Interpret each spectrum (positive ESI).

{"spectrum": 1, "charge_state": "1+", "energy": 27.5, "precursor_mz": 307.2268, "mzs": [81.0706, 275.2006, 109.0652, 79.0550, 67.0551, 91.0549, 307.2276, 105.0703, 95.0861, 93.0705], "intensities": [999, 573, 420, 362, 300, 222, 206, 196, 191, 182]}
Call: Main product ions: 275.2006 C18H27O2+, 109.0652 C7H9O+, 81.0706 C6H9+, 79.0550 C6H7+. The ion is C19H31O3+. (p = 1.00).

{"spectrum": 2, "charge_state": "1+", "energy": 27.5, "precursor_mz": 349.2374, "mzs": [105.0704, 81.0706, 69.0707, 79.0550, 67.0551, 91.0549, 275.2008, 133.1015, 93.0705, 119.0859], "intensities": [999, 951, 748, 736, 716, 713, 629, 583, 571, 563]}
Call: Fragments: 105.0704 C8H9+, 81.0706 C6H9+. The ion is C21H33O4+. (p = 1.00).

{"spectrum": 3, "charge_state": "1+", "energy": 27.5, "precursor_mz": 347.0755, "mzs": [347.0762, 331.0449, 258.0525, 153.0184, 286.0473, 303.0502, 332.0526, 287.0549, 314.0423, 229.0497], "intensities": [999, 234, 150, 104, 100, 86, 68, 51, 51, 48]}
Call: Formula C17H14O8, ion [M+H]+. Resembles Syringetin (COc1cc(-c2oc3cc(O)cc(O)c3c(=O)c2O)cc(OC)c1O) but not peak for peak; possibly an isomer.

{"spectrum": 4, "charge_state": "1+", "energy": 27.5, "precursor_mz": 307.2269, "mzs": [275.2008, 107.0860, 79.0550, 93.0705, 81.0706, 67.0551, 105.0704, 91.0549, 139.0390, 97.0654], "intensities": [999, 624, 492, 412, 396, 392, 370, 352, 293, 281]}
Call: The ion is C19H31O3+. (p = 1.00).

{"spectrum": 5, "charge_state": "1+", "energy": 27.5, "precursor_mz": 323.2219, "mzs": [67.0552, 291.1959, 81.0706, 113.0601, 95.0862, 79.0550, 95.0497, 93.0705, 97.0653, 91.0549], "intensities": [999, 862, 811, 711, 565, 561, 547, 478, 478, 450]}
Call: The ion is C19H31O4+. (p = 1.00).

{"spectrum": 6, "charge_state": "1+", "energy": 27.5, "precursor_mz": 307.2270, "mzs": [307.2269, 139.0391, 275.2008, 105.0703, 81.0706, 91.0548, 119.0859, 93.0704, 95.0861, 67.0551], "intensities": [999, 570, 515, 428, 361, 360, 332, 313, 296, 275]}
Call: The ion is C19H31O3+. (p = 1.00).
Structure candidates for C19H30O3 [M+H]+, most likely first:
- CCC=CCC1C(=O)C=CC1CCCCCCCC(=O)OC: 10%
- something else: 90%

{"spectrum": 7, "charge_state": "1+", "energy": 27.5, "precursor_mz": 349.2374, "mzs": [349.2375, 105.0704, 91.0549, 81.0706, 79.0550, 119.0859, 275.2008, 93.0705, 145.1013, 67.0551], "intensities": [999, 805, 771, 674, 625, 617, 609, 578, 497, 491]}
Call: Fragments: 275.2008 C18H27O2+, 119.0859 C9H11+, 105.0704 C8H9+, 91.0549 C7H7+, 81.0706 C6H9+, 79.0550 C6H7+. The ion is C21H33O4+. (p = 1.00).

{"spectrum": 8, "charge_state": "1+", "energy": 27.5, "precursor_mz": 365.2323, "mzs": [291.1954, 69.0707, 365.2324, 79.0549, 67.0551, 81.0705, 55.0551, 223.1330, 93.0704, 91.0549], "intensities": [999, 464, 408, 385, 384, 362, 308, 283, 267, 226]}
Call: Fragment formulas: 291.1954 C18H27O3+, 69.0707 C5H9+. The ion is C21H33O5+. (p = 0.99).

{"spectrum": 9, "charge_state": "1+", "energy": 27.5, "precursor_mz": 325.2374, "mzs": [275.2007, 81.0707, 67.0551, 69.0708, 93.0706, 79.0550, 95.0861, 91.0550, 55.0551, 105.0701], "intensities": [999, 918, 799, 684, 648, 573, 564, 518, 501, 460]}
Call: Peaks explained: 275.2007 C18H27O2+, 93.0706 C7H9+, 81.0707 C6H9+, 79.0550 C6H7+, 69.0708 C5H9+, 67.0551 C5H7+. The ion is C19H33O4+. (p = 1.00).

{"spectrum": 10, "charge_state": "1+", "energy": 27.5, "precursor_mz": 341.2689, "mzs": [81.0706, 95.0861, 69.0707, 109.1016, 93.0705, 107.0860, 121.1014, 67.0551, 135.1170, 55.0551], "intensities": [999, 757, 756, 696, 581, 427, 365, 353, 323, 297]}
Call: The ion is C20H37O4+. (p = 1.00).

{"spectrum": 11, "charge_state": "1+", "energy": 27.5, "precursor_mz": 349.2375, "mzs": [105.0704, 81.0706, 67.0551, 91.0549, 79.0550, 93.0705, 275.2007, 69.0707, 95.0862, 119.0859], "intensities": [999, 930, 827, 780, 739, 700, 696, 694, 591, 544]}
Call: The ion is C21H33O4+. (p = 1.00).
Structure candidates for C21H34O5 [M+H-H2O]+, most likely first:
- CCC=CCC1C(=O)C=CC1CCCCCCCC(=O)OCC(O)CO: 38%
- something else: 62%

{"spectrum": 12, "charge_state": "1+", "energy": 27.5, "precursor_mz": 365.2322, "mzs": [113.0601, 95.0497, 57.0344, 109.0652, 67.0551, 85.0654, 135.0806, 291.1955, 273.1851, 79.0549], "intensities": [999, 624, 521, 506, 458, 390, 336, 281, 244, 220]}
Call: Assigned ions: 113.0601 C6H9O2+, 95.0497 C6H7O+. The ion is C21H33O5+. (p = 0.99).

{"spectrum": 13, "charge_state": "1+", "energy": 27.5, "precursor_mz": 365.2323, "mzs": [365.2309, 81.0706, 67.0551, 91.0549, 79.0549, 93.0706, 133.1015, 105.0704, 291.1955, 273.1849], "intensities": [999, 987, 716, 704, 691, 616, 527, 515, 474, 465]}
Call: Peaks explained: 91.0549 C7H7+, 81.0706 C6H9+, 67.0551 C5H7+. The ion is C21H33O5+. (p = 1.00).

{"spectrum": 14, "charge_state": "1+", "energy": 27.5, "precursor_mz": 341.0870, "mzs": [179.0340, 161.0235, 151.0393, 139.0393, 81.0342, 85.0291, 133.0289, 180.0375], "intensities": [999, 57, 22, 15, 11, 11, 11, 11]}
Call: The ion is C15H17O9+. (p = 0.99).

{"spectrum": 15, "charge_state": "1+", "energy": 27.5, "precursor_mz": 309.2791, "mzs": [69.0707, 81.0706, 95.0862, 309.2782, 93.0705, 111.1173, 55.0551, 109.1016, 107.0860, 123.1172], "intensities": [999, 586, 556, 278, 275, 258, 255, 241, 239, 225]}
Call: Peaks explained: 95.0862 C7H11+, 93.0705 C7H9+, 81.0706 C6H9+, 69.0707 C5H9+. The ion is C20H37O2+. Likely class: Fatty Acyls. (p = 1.00).

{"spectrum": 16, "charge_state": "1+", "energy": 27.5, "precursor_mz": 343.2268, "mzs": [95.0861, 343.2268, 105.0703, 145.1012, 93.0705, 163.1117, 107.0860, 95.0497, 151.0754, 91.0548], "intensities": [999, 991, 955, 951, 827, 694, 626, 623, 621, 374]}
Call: Fragments: 105.0703 C8H9+, 95.0861 C7H11+. The ion is C22H31O3+. (p = 1.00).

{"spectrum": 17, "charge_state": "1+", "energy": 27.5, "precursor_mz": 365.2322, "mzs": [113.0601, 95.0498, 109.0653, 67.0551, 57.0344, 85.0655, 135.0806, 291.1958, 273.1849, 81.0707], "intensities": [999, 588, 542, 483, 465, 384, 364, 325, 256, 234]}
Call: The ion is C21H33O5+. (p = 0.99).

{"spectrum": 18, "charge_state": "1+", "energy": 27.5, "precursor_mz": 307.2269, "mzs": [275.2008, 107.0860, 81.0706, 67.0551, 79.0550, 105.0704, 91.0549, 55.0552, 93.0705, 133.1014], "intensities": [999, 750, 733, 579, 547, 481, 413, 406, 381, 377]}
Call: The ion is C19H31O3+. (p = 1.00).
Structure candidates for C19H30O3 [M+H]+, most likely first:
- CCC=CCC1C(=O)C=CC1CCCCCCCC(=O)OC: 10%
- something else: 90%

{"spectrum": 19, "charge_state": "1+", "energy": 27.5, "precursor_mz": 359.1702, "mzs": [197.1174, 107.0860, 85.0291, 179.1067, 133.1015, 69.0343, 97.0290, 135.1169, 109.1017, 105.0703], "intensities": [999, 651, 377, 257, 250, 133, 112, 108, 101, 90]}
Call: Likely formula C17H26O8 ([M+H]+, ion C17H27O8+). (p = 0.99).
Structure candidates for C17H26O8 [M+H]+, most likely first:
- CC1(C)CC(OC2OC(CO)C(O)C(O)C2O)CC2(C)OC(=O)C=C12: 38%
- something else: 62%

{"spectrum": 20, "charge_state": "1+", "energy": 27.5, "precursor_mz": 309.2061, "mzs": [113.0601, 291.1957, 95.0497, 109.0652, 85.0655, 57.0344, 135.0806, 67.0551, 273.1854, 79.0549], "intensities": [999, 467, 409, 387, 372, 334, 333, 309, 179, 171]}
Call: Fragment formulas: 291.1957 C18H27O3+, 113.0601 C6H9O2+, 109.0652 C7H9O+, 95.0497 C6H7O+, 85.0655 C5H9O+, 57.0344 C3H5O+. The ion is C18H29O4+. (p = 0.97).
Structure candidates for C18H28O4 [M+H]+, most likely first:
- 9-L1-PhytoP (LMFA02030005), CCC1=C(C=CC(O)CCCCCCCC(=O)O)CCC1=O: 11%
- something else: 89%

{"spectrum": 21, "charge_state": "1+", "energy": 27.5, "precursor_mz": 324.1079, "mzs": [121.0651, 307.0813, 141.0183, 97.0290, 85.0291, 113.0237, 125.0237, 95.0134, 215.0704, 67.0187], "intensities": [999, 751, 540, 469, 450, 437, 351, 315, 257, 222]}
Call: Fragment formulas: 307.0813 C15H15O7+, 141.0183 C6H5O4+, 121.0651 C8H9O+. The ion is C15H18NO7+. (p = 0.99).

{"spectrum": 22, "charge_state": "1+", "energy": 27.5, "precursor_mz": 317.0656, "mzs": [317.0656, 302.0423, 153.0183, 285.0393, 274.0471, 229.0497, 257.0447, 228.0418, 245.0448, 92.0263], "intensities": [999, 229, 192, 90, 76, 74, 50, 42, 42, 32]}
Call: Peaks explained: 285.0393 C15H9O6+, 153.0183 C7H5O4+. The ion is C16H13O7+. (p = 1.00).

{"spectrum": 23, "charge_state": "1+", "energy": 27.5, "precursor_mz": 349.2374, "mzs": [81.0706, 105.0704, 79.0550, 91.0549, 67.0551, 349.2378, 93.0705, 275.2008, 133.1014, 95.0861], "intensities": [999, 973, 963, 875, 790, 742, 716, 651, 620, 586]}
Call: The ion is C21H33O4+. (p = 1.00).

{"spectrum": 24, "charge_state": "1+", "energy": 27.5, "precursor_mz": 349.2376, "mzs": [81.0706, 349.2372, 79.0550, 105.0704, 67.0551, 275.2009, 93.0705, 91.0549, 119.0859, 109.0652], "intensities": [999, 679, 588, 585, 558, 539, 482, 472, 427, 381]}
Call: Fragments: 105.0704 C8H9+, 81.0706 C6H9+, 79.0550 C6H7+, 67.0551 C5H7+. The ion is C21H33O4+. (p = 1.00).
Structure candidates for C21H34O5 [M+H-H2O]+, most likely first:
- CCC=CCC1C(=O)C=CC1CCCCCCCC(=O)OCC(O)CO: 38%
- something else: 62%

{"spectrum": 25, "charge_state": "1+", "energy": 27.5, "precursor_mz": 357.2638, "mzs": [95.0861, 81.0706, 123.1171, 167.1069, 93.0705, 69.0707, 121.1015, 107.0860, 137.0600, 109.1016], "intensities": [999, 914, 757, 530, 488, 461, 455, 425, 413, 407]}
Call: Assigned ions: 95.0861 C7H11+, 81.0706 C6H9+. Likely formula C20H36O5 ([M+H]+, ion C20H37O5+). (p = 0.93).

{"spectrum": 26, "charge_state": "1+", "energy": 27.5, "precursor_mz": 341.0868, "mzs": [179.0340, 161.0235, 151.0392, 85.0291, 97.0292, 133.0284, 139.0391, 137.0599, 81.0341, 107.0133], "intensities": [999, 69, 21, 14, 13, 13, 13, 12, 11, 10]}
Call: The ion is C15H17O9+. (p = 0.99).

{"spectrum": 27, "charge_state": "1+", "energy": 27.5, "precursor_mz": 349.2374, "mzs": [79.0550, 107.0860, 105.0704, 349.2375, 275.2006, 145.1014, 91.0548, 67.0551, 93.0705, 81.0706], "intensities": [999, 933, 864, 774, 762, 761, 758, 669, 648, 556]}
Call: The ion is C21H33O4+. (p = 1.00).
Structure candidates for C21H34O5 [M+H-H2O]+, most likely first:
- CCC=CCC1C(=O)C=CC1CCCCCCCC(=O)OCC(O)CO: 38%
- something else: 62%

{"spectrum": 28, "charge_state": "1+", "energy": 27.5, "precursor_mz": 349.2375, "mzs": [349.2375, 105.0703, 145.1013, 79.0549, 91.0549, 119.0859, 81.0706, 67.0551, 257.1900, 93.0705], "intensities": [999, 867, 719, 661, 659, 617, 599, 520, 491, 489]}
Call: The ion is C21H33O4+. (p = 1.00).

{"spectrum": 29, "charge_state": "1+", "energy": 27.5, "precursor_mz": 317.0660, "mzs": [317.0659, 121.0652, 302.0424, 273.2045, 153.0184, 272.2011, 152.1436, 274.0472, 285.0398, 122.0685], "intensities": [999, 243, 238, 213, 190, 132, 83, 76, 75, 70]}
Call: The ion is C16H13O7+. (p = 1.00).

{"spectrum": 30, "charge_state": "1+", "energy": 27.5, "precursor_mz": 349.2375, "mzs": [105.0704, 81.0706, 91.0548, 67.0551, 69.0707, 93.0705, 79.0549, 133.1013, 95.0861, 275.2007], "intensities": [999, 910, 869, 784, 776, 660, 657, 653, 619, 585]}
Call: The ion is C21H33O4+. (p = 1.00).
Structure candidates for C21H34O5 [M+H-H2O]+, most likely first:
- CCC=CCC1C(=O)C=CC1CCCCCCCC(=O)OCC(O)CO: 38%
- something else: 62%

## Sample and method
Source given for the study: Calliandra haematocephala
Acquired on: Q Exactive
Project: Reference metabolome of Calliandra haematocephala, several tissues, redundant spectra removed
